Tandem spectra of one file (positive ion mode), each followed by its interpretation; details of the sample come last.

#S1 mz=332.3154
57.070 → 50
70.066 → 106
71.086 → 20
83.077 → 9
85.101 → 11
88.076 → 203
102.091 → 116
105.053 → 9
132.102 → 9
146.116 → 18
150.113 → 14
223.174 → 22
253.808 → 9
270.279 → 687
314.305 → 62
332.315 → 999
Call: Ion C19H42NO3+, likely [M+H]+ of C19H41NO3; structure open. Likely class: Organonitrogen compounds. Estimated probability 0.92. tR 249 s.
Candidates for C19H41NO3 [M+H]+, with the chance of each: CCCCCCCCCCCCCN(CCO)CCOCCO (in silico): 20%; none of these: 80%

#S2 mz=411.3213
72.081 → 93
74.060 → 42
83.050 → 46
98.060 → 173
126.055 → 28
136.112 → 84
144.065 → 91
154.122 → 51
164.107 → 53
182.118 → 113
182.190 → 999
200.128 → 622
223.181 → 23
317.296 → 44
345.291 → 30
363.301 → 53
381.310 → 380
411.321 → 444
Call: The ion is C23H43N2O4+. Estimated probability 0.97. tR 249 s.

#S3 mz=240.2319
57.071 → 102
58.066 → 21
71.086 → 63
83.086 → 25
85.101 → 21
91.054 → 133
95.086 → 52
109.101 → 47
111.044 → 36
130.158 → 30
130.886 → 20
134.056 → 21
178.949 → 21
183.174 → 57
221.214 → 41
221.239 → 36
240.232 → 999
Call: The ion is C15H30NO+. Estimated probability 0.98. tR 251 s.
Candidates for C15H31NO2 [M+H-H2O]+, with the chance of each: Lauric isopropanolamide, CCCCCCCCCCCC(=O)NCC(C)O: 19%; N-(3-hydroxypropyl)dodecanamide, CCCCCCCCCCCC(=O)NCCCO: 7%; none of these: 74%

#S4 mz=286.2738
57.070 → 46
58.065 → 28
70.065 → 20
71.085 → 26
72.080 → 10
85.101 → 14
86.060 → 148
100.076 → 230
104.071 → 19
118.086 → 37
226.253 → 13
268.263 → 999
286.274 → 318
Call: Ion C17H36NO2+, likely [M+H]+ of C17H35NO2; structure open. Estimated probability 0.90. tR 252 s.

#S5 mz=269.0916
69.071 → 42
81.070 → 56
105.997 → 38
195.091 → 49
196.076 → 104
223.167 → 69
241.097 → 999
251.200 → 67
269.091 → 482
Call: Ion C15H13N2O3+, likely [M+H]+ of C15H12N2O3; structure open. Estimated probability 0.94. tR 255 s.
Candidates for C15H12N2O3 [M+H]+, with the chance of each: CCC(=O)c1nc(C(=O)O)cc2c1[nH]c1ccccc12 (in silico): 14%; 1-acetyl-4-methyl-9H-pyrido[3,4-b]indole-3-carboxylic acid, CC(=O)c1nc(C(=O)O)c(C)c2c1[nH]c1ccccc12: 11%; CC(=O)c1nc(C(=O)O)cc2c3ccccc3n(C)c12 (in silico): 5%; none of these: 70%

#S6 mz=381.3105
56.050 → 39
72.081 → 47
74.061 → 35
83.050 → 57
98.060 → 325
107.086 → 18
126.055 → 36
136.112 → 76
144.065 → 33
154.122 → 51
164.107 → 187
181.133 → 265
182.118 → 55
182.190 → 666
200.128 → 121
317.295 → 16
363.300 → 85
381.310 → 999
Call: Ion C22H41N2O3+, likely [M+H]+ of C22H40N2O3; structure open. Estimated probability 0.87. tR 255 s.
Candidates for C22H40N2O3 [M+H]+, with the chance of each: CC1(C)CC2(CC(C)(C)N1O)OC1(CCCCCCCCCCC1)NC2=O: 29%; CC1(C)CC2(CC(C)(CO)N1)OC1(CCCCCCCCCCC1)NC2=O (in silico): 4%; none of these: 67%

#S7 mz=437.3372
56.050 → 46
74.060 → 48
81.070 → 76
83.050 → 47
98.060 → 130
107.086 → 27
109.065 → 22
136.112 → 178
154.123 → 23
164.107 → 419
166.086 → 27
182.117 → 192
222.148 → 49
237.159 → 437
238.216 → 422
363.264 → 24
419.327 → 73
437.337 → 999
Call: Ion C25H45N2O4+, likely [M+H]+ of C25H44N2O4; structure open. Estimated probability 0.70. tR 261 s.

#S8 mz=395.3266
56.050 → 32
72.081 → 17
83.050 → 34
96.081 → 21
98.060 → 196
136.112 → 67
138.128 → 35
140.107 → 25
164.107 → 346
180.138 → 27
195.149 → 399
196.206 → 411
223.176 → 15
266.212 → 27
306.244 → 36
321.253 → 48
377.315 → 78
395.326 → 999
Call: The ion is C23H43N2O3+. Estimated probability 0.98. tR 264 s.
Candidates for C23H42N2O3 [M+H]+, with the chance of each: CN1C(=O)C2(CC(C)(C)N(O)C(C)(C)C2)OC12CCCCCCCCCCC2 (in silico): 12%; none of these: 88%

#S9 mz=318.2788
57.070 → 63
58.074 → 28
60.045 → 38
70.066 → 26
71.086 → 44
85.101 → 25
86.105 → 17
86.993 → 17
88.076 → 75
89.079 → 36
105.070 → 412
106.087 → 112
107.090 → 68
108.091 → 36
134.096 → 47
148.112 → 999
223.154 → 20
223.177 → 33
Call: The ion is C21H36NO+. Estimated probability 0.98. tR 265 s.

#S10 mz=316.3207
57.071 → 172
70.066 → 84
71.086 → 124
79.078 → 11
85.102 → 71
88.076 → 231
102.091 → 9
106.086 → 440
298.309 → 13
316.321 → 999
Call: The ion is C19H42NO2+. Estimated probability 1.00. tR 267 s.

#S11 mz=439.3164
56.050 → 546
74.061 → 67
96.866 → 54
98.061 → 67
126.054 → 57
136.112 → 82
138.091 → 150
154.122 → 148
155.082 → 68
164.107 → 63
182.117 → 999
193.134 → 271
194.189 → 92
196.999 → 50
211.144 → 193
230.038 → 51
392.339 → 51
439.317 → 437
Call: The ion is C24H43N2O5+. Estimated probability 0.93. tR 267 s.

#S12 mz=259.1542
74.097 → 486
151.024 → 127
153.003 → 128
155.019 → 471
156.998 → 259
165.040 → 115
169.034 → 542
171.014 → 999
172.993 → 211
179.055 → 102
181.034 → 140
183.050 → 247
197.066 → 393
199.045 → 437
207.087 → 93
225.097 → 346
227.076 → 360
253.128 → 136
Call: Not annotated. tR 278 s.

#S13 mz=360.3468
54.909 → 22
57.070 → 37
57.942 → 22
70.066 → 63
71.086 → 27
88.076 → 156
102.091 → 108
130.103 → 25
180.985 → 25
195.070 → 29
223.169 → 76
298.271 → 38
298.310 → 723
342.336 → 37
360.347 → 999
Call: Ion C21H46NO3+, likely [M+H]+ of C21H45NO3; structure open. Likely class: Organonitrogen compounds. Estimated probability 0.96. tR 278 s.
Candidates for C21H45NO3 [M+H]+, with the chance of each: CCCCCCCCCCCCCCCN(CCO)CCOCCO (in silico): 22%; none of these: 78%

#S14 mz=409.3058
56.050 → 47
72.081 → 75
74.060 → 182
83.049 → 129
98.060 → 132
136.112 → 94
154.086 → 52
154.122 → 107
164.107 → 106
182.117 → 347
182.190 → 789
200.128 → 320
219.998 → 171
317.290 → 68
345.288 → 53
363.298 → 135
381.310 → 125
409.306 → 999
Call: The ion is C23H41N2O4+. Estimated probability 0.93. tR 280 s.

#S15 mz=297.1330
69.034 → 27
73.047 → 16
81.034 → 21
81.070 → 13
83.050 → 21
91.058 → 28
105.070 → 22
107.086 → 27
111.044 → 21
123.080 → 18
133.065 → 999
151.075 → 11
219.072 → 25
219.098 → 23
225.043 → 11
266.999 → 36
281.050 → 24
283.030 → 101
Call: Ion C15H21O6+, likely [M+H]+ of C15H20O6; structure open. Estimated probability 0.94. tR 280 s.

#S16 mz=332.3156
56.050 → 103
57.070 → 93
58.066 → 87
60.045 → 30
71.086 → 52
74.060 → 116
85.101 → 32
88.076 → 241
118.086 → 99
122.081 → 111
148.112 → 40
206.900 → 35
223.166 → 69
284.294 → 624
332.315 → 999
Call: The ion is C19H42NO3+. Likely class: Organonitrogen compounds. Estimated probability 0.97. tR 281 s.
Candidates for C19H42NO3 [M]+, with the chance of each: CCCCCCCCCCCCCCC[N+](O)(CCO)CCO (in silico): 14%; none of these: 86%

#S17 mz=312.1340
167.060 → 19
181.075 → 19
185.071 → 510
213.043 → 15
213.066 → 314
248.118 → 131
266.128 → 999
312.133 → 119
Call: Ion C17H18N3O3+, likely [M+H]+ of C17H17N3O3; structure open. Estimated probability 1.00. tR 282 s.
Candidates for C17H17N3O3 [M+H]+, with the chance of each: CC(C)C(NC(=O)c1cc2c(cn1)[nH]c1ccccc12)C(=O)O: 31%; CC(C)C(NC(=O)c1nccc2c1[nH]c1ccccc12)C(=O)O (in silico): 9%; none of these: 60%

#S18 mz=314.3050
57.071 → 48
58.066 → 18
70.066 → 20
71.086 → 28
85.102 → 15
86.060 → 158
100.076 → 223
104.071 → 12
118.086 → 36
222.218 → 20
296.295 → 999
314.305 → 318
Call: Ion C19H40NO2+, likely [M+H]+ of C19H39NO2; structure open. Estimated probability 0.88. tR 283 s.

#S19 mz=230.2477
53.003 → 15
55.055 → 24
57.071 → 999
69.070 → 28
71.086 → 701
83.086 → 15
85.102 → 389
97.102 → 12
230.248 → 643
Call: The ion is C14H32NO+. Estimated probability 1.00. tR 284 s.

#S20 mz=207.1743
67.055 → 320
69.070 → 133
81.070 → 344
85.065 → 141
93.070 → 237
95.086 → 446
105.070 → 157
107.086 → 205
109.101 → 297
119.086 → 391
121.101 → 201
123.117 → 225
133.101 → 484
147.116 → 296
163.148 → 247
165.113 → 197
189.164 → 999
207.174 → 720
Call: The ion is C14H23O+. Estimated probability 1.00. tR 288 s.

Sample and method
Organism: Pseudomonas donghuensis
Mass spectrometer: Q Exactive HF
Study design: Non-targeted metabolomics compares Pseudomonas donghuensis SVBP6 wild type with a mutant strain, sampled at different growth phases, to find a fungistatic metabolite. Medium-only controls and blanks are included.
Run details: strain: SVBP6
Data set: Pseudomonas donghuensis - fungistatic metabolite - Kinetic profile
